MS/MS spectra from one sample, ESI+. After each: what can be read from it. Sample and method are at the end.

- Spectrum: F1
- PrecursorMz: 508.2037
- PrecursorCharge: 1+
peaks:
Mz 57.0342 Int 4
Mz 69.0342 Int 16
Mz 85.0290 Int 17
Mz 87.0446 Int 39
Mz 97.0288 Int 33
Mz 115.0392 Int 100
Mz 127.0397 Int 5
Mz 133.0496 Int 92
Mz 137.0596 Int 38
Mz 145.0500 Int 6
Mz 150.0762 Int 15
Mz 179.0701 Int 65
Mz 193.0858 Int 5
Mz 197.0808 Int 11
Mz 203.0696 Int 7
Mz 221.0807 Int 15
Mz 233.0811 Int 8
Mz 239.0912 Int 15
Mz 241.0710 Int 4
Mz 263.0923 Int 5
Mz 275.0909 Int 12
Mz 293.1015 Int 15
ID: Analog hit: Darendoside A | OCC1OC(OCCc2ccc(O)cc2)C(OC2OCC(O)(CO)C2O)C(O)C1O | [M+NH4]+ | delta +58.0055 | +C2H2O2. 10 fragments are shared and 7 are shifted. Ion C21H34NO13+, neutral C21H30O13. The link is tentative. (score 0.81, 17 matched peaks). Elutes at 3.6 min.
Peak assignments: m/z 275.0909 C15H15O5+; m/z 263.0923 C14H15O5+; m/z 233.0811 C13H13O4+; m/z 221.0807 C12H13O4+; m/z 203.0696 C12H11O3+; m/z 179.0701 C10H11O3+; m/z 150.0762 C5H12NO4+; m/z 145.0500 C6H9O4+; m/z 133.0496 C5H9O4+; m/z 127.0397 C6H7O3+; m/z 115.0392 C5H7O3+; m/z 97.0288 C5H5O2+; m/z 87.0446 C4H7O2+; m/z 85.0290 C4H5O2+; m/z 69.0342 C4H5O+; m/z 57.0342 C3H5O+

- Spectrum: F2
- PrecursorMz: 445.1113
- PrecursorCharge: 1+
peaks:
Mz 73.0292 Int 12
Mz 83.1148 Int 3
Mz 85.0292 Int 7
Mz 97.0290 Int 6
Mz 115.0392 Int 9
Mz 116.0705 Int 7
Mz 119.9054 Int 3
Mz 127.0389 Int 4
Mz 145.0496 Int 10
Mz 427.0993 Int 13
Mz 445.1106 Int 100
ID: Composition C20H22NaO10+; not identified further. Another ion of the same compound would help confirm this. Elutes at 3.7 min.
Peak assignments: m/z 445.1106 precursor; m/z 427.0993 C20H20NaO9+ (H2O lost); m/z 145.0496 C6H9O4+; m/z 127.0389 C6H7O3+; m/z 115.0392 C5H7O3+; m/z 97.0290 C5H5O2+; m/z 85.0292 C4H5O2+; m/z 73.0292 C3H5O2+

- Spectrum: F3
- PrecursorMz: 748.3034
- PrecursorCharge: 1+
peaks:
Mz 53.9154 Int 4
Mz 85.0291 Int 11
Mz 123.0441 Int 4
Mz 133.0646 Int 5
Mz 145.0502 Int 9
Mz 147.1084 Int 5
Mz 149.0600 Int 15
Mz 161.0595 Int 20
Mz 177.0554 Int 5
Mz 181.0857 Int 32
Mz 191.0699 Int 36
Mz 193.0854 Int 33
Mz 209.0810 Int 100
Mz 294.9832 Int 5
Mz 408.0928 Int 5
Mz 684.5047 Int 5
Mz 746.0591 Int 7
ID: Ion C33H50NO18+, likely [M+NH4]+ of C33H46O18; structure open. Elutes at 3.7 min.
Peak assignments: m/z 408.0928 C18H18NO10+; m/z 209.0810 C11H13O4+; m/z 193.0854 C11H13O3+; m/z 191.0699 C11H11O3+; m/z 181.0857 C10H13O3+; m/z 177.0554 C10H9O3+; m/z 161.0595 C10H9O2+; m/z 149.0600 C9H9O2+; m/z 145.0502 C6H9O4+; m/z 133.0646 C9H9O+; m/z 123.0441 C7H7O2+; m/z 85.0291 C4H5O2+

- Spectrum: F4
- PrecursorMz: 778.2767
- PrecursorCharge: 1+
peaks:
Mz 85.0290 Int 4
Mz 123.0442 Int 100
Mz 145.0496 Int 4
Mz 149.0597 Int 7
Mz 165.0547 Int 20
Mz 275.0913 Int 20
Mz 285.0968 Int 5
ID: Ion C33H48NO20+, likely [M+NH4]+ of C33H44O20; structure open. Class: Flavonoids. Elutes at 3.8 min.
Peak assignments: m/z 285.0968 C13H17O7+; m/z 275.0913 C15H15O5+; m/z 165.0547 C9H9O3+; m/z 149.0597 C9H9O2+; m/z 123.0442 C7H7O2+

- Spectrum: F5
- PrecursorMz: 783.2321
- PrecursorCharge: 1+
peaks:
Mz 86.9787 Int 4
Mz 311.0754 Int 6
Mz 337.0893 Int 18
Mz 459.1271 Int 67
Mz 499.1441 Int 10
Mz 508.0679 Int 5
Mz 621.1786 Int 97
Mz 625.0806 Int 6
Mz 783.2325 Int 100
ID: Composition C33H44NaO20+; not identified further. Elutes at 3.8 min.
Peak assignments: m/z 783.2325 precursor; m/z 621.1786 C27H34NaO15+; m/z 459.1271 C21H24NaO10+; m/z 337.0893 C14H18NaO8+

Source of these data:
Source: Squamellaria kajewskii
MS platform: Orbitrap Fusion
Material: leaf
Setting: botanical garden, adult live plants
Title: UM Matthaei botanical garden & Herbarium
